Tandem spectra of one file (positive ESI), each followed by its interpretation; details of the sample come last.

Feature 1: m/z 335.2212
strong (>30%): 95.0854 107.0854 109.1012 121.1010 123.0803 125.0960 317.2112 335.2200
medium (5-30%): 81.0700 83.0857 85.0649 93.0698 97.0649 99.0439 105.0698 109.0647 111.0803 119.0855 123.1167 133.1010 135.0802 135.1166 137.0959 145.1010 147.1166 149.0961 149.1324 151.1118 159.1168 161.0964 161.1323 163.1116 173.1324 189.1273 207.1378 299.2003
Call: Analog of 6-Oxocativic acid (CC1=CC(=O)C2C(C)(C)CCCC2(C)C1CCC(C)CC(=O)O); mass difference +13.9793, +O -H2. Likely C20H30O4, observed as [M+H]+. Reads as CH2 oxidized to a carbonyl. The formula is firmer than the structure. tR 300 s.
Peak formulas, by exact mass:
335.2200 C20H31O4+ (precursor)
317.2112 C20H29O3+ (H2O lost)
299.2003 C20H27O2+ (2 H2O lost)
189.1273 C13H17O+ (C7H14O3 lost)
173.1324 C13H17+ (C7H14O4 lost)
163.1116 C11H15O+ (C9H16O3 lost)
161.1323 C12H17+ (C8H14O4 lost)
161.0964 C11H13O+ (C9H18O3 lost)
159.1168 C12H15+ (C8H16O4 lost)
151.1118 C10H15O+ (C10H16O3 lost)
149.1324 C11H17+ (C9H14O4 lost)
149.0961 C10H13O+ (C10H18O3 lost)
147.1166 C11H15+ (C9H16O4 lost)
145.1010 C11H13+ (C9H18O4 lost)
137.0959 C9H13O+ (C11H18O3 lost)
135.1166 C10H15+
135.0802 C9H11O+
133.1010 C10H13+
125.0960 C8H13O+
123.1167 C9H15+
119.0855 C9H11+
109.1012 C8H13+
109.0647 C7H9O+
107.0854 C8H11+
105.0698 C8H9+
97.0649 C6H9O+
95.0854 C7H11+
93.0698 C7H9+
83.0857 C6H11+
81.0700 C6H9+

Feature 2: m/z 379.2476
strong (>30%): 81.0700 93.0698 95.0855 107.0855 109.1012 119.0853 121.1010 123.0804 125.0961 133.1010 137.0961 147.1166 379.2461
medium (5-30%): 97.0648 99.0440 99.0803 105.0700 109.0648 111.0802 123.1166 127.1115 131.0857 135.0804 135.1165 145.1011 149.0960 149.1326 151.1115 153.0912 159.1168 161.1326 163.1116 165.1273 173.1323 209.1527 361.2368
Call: Level 3: related to the [M+H]+ ion of a known compound, CC1=C(CCC(C)CC(=O)O)C2(C)CCCC(C)(C)C2C(=O)C1, with +C2H2O2 (+58.0055 Da). Likely C22H34O5, observed as [M+H]+. The formula is firmer than the structure. tR 301 s.
Peak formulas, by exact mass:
379.2461 C22H35O5+ (precursor)
361.2368 C22H33O4+ (H2O lost)
173.1323 C13H17+
165.1273 C11H17O+
163.1116 C11H15O+
161.1326 C12H17+
159.1168 C12H15+
153.0912 C9H13O2+
151.1115 C10H15O+
149.1326 C11H17+
149.0960 C10H13O+
147.1166 C11H15+
145.1011 C11H13+
137.0961 C9H13O+
135.1165 C10H15+
135.0804 C9H11O+
133.1010 C10H13+
131.0857 C10H11+
123.1166 C9H15+
119.0853 C9H11+
109.1012 C8H13+
109.0648 C7H9O+
107.0855 C8H11+
105.0700 C8H9+
97.0648 C6H9O+
95.0855 C7H11+
93.0698 C7H9+
81.0700 C6H9+

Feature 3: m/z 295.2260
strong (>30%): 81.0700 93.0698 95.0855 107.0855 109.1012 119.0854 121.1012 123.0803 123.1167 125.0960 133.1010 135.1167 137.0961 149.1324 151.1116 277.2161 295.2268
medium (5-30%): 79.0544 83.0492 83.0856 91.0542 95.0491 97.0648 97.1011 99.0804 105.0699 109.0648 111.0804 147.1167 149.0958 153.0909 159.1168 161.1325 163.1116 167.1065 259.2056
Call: The ion is C18H31O3+. Estimated probability 1.00. tR 302 s.
Peak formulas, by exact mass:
295.2268 C18H31O3+ (precursor)
277.2161 C18H29O2+ (H2O lost)
259.2056 C18H27O+ (2 H2O lost)
167.1065 C10H15O2+ (C8H16O lost)
163.1116 C11H15O+ (C7H16O2 lost)
161.1325 C12H17+ (C6H14O3 lost)
159.1168 C12H15+ (C6H16O3 lost)
153.0909 C9H13O2+ (C9H18O lost)
151.1116 C10H15O+ (C8H16O2 lost)
149.1324 C11H17+ (C7H14O3 lost)
149.0958 C10H13O+ (C8H18O2 lost)
147.1167 C11H15+ (C7H16O3 lost)
137.0961 C9H13O+ (C9H18O2 lost)
135.1167 C10H15+ (C8H16O3 lost)
133.1010 C10H13+ (C8H18O3 lost)
125.0960 C8H13O+ (C10H18O2 lost)
123.1167 C9H15+ (C9H16O3 lost)
119.0854 C9H11+ (C9H20O3 lost)
111.0804 C7H11O+ (C11H20O2 lost)
109.1012 C8H13+ (C10H18O3 lost)
109.0648 C7H9O+ (C11H22O2 lost)
107.0855 C8H11+ (C10H20O3 lost)
105.0699 C8H9+ (C10H22O3 lost)
99.0804 C6H11O+ (C12H20O2 lost)
97.1011 C7H13+ (C11H18O3 lost)
97.0648 C6H9O+ (C12H22O2 lost)
95.0855 C7H11+
95.0491 C6H7O+
93.0698 C7H9+
91.0542 C7H7+
83.0856 C6H11+
83.0492 C5H7O+
81.0700 C6H9+
79.0544 C6H7+

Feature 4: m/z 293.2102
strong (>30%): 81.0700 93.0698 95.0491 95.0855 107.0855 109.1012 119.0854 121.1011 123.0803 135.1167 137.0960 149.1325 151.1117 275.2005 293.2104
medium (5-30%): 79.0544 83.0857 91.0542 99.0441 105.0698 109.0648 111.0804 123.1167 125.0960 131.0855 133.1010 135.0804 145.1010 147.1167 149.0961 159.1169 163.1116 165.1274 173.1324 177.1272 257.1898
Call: The ion is C18H29O3+. Class: Fatty Acyls. Estimated probability 1.00. tR 302 s.
Peak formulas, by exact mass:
293.2104 C18H29O3+ (precursor)
275.2005 C18H27O2+ (H2O lost)
257.1898 C18H25O+ (2 H2O lost)
177.1272 C12H17O+ (C6H12O2 lost)
173.1324 C13H17+ (C5H12O3 lost)
165.1274 C11H17O+ (C7H12O2 lost)
163.1116 C11H15O+ (C7H14O2 lost)
159.1169 C12H15+ (C6H14O3 lost)
151.1117 C10H15O+ (C8H14O2 lost)
149.1325 C11H17+ (C7H12O3 lost)
149.0961 C10H13O+ (C8H16O2 lost)
147.1167 C11H15+ (C7H14O3 lost)
145.1010 C11H13+ (C7H16O3 lost)
137.0960 C9H13O+ (C9H16O2 lost)
135.1167 C10H15+ (C8H14O3 lost)
135.0804 C9H11O+ (C9H18O2 lost)
133.1010 C10H13+ (C8H16O3 lost)
131.0855 C10H11+ (C8H18O3 lost)
125.0960 C8H13O+ (C10H16O2 lost)
123.1167 C9H15+ (C9H14O3 lost)
119.0854 C9H11+ (C9H18O3 lost)
111.0804 C7H11O+ (C11H18O2 lost)
109.1012 C8H13+ (C10H16O3 lost)
109.0648 C7H9O+ (C11H20O2 lost)
107.0855 C8H11+ (C10H18O3 lost)
105.0698 C8H9+ (C10H20O3 lost)
99.0441 C5H7O2+ (C13H22O lost)
95.0855 C7H11+ (C11H18O3 lost)
95.0491 C6H7O+ (C12H22O2 lost)
93.0698 C7H9+
91.0542 C7H7+
83.0857 C6H11+
81.0700 C6H9+
79.0544 C6H7+

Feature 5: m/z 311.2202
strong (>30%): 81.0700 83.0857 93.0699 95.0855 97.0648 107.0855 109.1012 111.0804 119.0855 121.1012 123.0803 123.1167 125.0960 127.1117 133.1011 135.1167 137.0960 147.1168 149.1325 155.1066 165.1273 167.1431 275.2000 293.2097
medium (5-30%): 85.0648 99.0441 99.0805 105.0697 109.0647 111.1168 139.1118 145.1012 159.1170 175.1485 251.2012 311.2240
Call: The ion is C18H31O4+. Estimated probability 1.00. tR 303 s.
Peak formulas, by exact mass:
311.2240 C18H31O4+ (precursor)
275.2000 C18H27O2+ (2 H2O lost)
251.2012 C16H27O2+ (C2H4O2 lost)
175.1485 C13H19+ (C5H12O4 lost)
167.1431 C11H19O+ (C7H12O3 lost)
165.1273 C11H17O+ (C7H14O3 lost)
159.1170 C12H15+ (C6H16O4 lost)
155.1066 C9H15O2+ (C9H16O2 lost)
149.1325 C11H17+ (C7H14O4 lost)
147.1168 C11H15+ (C7H16O4 lost)
145.1012 C11H13+ (C7H18O4 lost)
139.1118 C9H15O+ (C9H16O3 lost)
137.0960 C9H13O+ (C9H18O3 lost)
135.1167 C10H15+ (C8H16O4 lost)
133.1011 C10H13+ (C8H18O4 lost)
127.1117 C8H15O+ (C10H16O3 lost)
125.0960 C8H13O+ (C10H18O3 lost)
123.1167 C9H15+ (C9H16O4 lost)
119.0855 C9H11+ (C9H20O4 lost)
111.1168 C8H15+
111.0804 C7H11O+
109.1012 C8H13+
109.0647 C7H9O+
107.0855 C8H11+
105.0697 C8H9+
99.0805 C6H11O+
99.0441 C5H7O2+
97.0648 C6H9O+
95.0855 C7H11+
93.0699 C7H9+
85.0648 C5H9O+
83.0857 C6H11+
81.0700 C6H9+

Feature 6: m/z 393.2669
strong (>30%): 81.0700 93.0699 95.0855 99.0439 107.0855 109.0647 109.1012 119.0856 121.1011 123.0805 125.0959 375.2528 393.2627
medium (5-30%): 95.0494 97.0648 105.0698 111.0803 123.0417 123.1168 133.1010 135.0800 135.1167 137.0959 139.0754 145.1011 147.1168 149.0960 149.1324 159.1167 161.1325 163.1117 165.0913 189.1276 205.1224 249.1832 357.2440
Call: Unassigned. tR 303 s.

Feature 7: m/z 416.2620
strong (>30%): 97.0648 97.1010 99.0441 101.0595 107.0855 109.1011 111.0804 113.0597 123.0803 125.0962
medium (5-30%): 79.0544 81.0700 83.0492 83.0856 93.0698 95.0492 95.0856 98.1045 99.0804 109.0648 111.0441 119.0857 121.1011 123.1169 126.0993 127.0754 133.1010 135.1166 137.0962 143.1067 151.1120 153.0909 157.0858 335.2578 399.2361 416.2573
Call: Formula only (level 4): C25H37NO2S, [M+H]+. tR 305 s.
Peak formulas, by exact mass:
416.2573 C25H38NO2S+ (precursor)
399.2361 C25H35O2S+ (NH3 lost)
153.0909 C9H13O2+
151.1120 C10H15O+
143.1067 C8H15O2+
137.0962 C9H13O+
135.1166 C10H15+
133.1010 C10H13+
127.0754 C7H11O2+
125.0962 C8H13O+
123.1169 C9H15+
119.0857 C9H11+
113.0597 C6H9O2+
111.0804 C7H11O+
111.0441 C6H7O2+
109.1011 C8H13+
109.0648 C7H9O+
107.0855 C8H11+
101.0595 C5H9O2+
99.0804 C6H11O+
99.0441 C5H7O2+
97.1010 C7H13+
97.0648 C6H9O+
95.0856 C7H11+
95.0492 C6H7O+
93.0698 C7H9+
83.0856 C6H11+
83.0492 C5H7O+
81.0700 C6H9+
79.0544 C6H7+

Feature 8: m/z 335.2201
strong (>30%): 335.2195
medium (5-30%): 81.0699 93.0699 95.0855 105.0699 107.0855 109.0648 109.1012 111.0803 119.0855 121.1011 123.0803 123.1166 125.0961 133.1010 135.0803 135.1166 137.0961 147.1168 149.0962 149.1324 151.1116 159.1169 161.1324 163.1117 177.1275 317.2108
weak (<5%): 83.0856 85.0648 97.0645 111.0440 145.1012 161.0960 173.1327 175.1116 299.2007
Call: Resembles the [M+H]+ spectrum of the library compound (CC1=C(CCC(C)CC(=O)O)C2(C)CCCC(C)(C)C2C(=O)C1, m/z 321.2424); the precursor differs by +O -H2. Formula C20H30O4, [M+H]+. Most simply CH2 oxidized to a carbonyl, position undetermined. The link is tentative. tR 307 s.
Peak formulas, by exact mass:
335.2195 C20H31O4+ (precursor)
317.2108 C20H29O3+ (H2O lost)
299.2007 C20H27O2+ (2 H2O lost)
177.1275 C12H17O+ (C8H14O3 lost)
175.1116 C12H15O+ (C8H16O3 lost)
173.1327 C13H17+ (C7H14O4 lost)
163.1117 C11H15O+ (C9H16O3 lost)
161.1324 C12H17+ (C8H14O4 lost)
161.0960 C11H13O+ (C9H18O3 lost)
159.1169 C12H15+ (C8H16O4 lost)
151.1116 C10H15O+ (C10H16O3 lost)
149.1324 C11H17+ (C9H14O4 lost)
149.0962 C10H13O+ (C10H18O3 lost)
147.1168 C11H15+ (C9H16O4 lost)
145.1012 C11H13+ (C9H18O4 lost)
137.0961 C9H13O+ (C11H18O3 lost)
135.1166 C10H15+
135.0803 C9H11O+
133.1010 C10H13+
125.0961 C8H13O+
123.1166 C9H15+
119.0855 C9H11+
111.0440 C6H7O2+
109.1012 C8H13+
109.0648 C7H9O+
107.0855 C8H11+
105.0699 C8H9+
97.0645 C6H9O+
95.0855 C7H11+
93.0699 C7H9+
83.0856 C6H11+
81.0699 C6H9+

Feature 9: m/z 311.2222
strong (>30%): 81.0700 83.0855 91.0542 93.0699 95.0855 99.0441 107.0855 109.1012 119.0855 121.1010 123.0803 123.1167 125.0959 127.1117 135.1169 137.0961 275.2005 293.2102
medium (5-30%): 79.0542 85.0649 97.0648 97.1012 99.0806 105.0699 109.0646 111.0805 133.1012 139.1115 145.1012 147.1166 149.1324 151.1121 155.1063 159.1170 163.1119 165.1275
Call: The ion is C18H31O4+. Estimated probability 1.00. tR 307 s.
Peak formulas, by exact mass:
293.2102 C18H29O3+ (H2O lost)
275.2005 C18H27O2+ (2 H2O lost)
165.1275 C11H17O+ (C7H14O3 lost)
163.1119 C11H15O+ (C7H16O3 lost)
159.1170 C12H15+ (C6H16O4 lost)
155.1063 C9H15O2+ (C9H16O2 lost)
151.1121 C10H15O+ (C8H16O3 lost)
149.1324 C11H17+ (C7H14O4 lost)
147.1166 C11H15+ (C7H16O4 lost)
145.1012 C11H13+ (C7H18O4 lost)
139.1115 C9H15O+ (C9H16O3 lost)
137.0961 C9H13O+ (C9H18O3 lost)
135.1169 C10H15+ (C8H16O4 lost)
133.1012 C10H13+ (C8H18O4 lost)
127.1117 C8H15O+ (C10H16O3 lost)
125.0959 C8H13O+ (C10H18O3 lost)
123.1167 C9H15+ (C9H16O4 lost)
119.0855 C9H11+ (C9H20O4 lost)
111.0805 C7H11O+
109.1012 C8H13+
109.0646 C7H9O+
107.0855 C8H11+
105.0699 C8H9+
99.0806 C6H11O+
99.0441 C5H7O2+
97.1012 C7H13+
97.0648 C6H9O+
95.0855 C7H11+
93.0699 C7H9+
91.0542 C7H7+
85.0649 C5H9O+
83.0855 C6H11+
81.0700 C6H9+
79.0542 C6H7+

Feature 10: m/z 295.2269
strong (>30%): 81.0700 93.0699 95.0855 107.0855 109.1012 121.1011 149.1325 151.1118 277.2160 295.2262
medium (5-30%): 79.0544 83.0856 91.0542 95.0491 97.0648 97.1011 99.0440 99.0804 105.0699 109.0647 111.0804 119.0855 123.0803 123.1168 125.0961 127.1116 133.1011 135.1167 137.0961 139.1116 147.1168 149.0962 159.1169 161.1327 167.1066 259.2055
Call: The ion is C18H31O3+. Estimated probability 1.00. tR 308 s.
Peak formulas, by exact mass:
295.2262 C18H31O3+ (precursor)
277.2160 C18H29O2+ (H2O lost)
259.2055 C18H27O+ (2 H2O lost)
167.1066 C10H15O2+ (C8H16O lost)
161.1327 C12H17+ (C6H14O3 lost)
159.1169 C12H15+ (C6H16O3 lost)
151.1118 C10H15O+ (C8H16O2 lost)
149.1325 C11H17+ (C7H14O3 lost)
149.0962 C10H13O+ (C8H18O2 lost)
147.1168 C11H15+ (C7H16O3 lost)
139.1116 C9H15O+ (C9H16O2 lost)
137.0961 C9H13O+ (C9H18O2 lost)
135.1167 C10H15+ (C8H16O3 lost)
133.1011 C10H13+ (C8H18O3 lost)
127.1116 C8H15O+ (C10H16O2 lost)
125.0961 C8H13O+ (C10H18O2 lost)
123.1168 C9H15+ (C9H16O3 lost)
119.0855 C9H11+ (C9H20O3 lost)
111.0804 C7H11O+ (C11H20O2 lost)
109.1012 C8H13+ (C10H18O3 lost)
109.0647 C7H9O+ (C11H22O2 lost)
107.0855 C8H11+ (C10H20O3 lost)
105.0699 C8H9+ (C10H22O3 lost)
99.0804 C6H11O+ (C12H20O2 lost)
99.0440 C5H7O2+ (C13H24O lost)
97.1011 C7H13+ (C11H18O3 lost)
97.0648 C6H9O+ (C12H22O2 lost)
95.0855 C7H11+
95.0491 C6H7O+
93.0699 C7H9+
91.0542 C7H7+
83.0856 C6H11+
81.0700 C6H9+
79.0544 C6H7+

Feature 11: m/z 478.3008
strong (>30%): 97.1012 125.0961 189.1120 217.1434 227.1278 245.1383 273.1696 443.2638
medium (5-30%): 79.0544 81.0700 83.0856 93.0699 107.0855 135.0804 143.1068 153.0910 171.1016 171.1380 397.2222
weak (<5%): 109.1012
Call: Likely formula C23H40O9 ([M+NH4]+, ion C23H44NO9+). Class: Glycerolipids. Estimated probability 0.99. tR 308 s.
Structure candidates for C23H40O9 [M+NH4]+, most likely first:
CCOC(=O)CCCCCCCC(=O)OCC(O)COC(=O)CCCCCCCC(=O)O (in silico), p=0.08
CCOC(=O)CCCCCCCC(=O)OCC(CO)OC(=O)CCCCCCCC(=O)O (in silico), p=0.06
CCOC(=O)CCCCCCCC(=O)OC(CO)COC(=O)CCCCCCCC(=O)O (in silico), p=0.03
something else, p=0.83
Peak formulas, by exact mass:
443.2638 C23H39O8+ (H2O + NH3 lost)
397.2222 C21H33O7+ (C2H11NO2 lost)
273.1696 C14H25O5+
245.1383 C12H21O5+
227.1278 C12H19O4+
217.1434 C11H21O4+
189.1120 C9H17O4+
171.1380 C10H19O2+
171.1016 C9H15O3+
153.0910 C9H13O2+
143.1068 C8H15O2+
135.0804 C9H11O+
125.0961 C8H13O+
109.1012 C8H13+
107.0855 C8H11+
97.1012 C7H13+
93.0699 C7H9+
83.0856 C6H11+
81.0700 C6H9+
79.0544 C6H7+

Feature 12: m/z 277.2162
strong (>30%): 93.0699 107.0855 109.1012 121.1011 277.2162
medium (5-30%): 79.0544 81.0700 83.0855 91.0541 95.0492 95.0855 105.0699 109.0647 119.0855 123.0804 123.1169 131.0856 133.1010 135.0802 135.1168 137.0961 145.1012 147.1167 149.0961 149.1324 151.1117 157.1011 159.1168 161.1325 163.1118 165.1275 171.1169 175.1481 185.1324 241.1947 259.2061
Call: The ion is C18H29O2+. Estimated probability 1.00. tR 310 s.
Peak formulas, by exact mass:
277.2162 C18H29O2+ (precursor)
259.2061 C18H27O+ (H2O lost)
241.1947 C18H25+ (2 H2O lost)
175.1481 C13H19+ (C5H10O2 lost)
165.1275 C11H17O+ (C7H12O lost)
163.1118 C11H15O+ (C7H14O lost)
161.1325 C12H17+ (C6H12O2 lost)
159.1168 C12H15+ (C6H14O2 lost)
151.1117 C10H15O+ (C8H14O lost)
149.1324 C11H17+ (C7H12O2 lost)
149.0961 C10H13O+ (C8H16O lost)
147.1167 C11H15+ (C7H14O2 lost)
145.1012 C11H13+ (C7H16O2 lost)
137.0961 C9H13O+ (C9H16O lost)
135.1168 C10H15+ (C8H14O2 lost)
135.0802 C9H11O+ (C9H18O lost)
133.1010 C10H13+ (C8H16O2 lost)
131.0856 C10H11+ (C8H18O2 lost)
123.1169 C9H15+ (C9H14O2 lost)
119.0855 C9H11+ (C9H18O2 lost)
109.1012 C8H13+ (C10H16O2 lost)
109.0647 C7H9O+ (C11H20O lost)
107.0855 C8H11+ (C10H18O2 lost)
105.0699 C8H9+ (C10H20O2 lost)
95.0855 C7H11+ (C11H18O2 lost)
95.0492 C6H7O+ (C12H22O lost)
93.0699 C7H9+ (C11H20O2 lost)
91.0541 C7H7+ (C11H22O2 lost)
83.0855 C6H11+ (C12H18O2 lost)
81.0700 C6H9+ (C12H20O2 lost)
79.0544 C6H7+ (C12H22O2 lost)

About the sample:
Organism listed for the study: Homo sapiens
MS platform: Q Exactive
Sample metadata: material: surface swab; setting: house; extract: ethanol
Dataset: Homechem LCMS data
Accession: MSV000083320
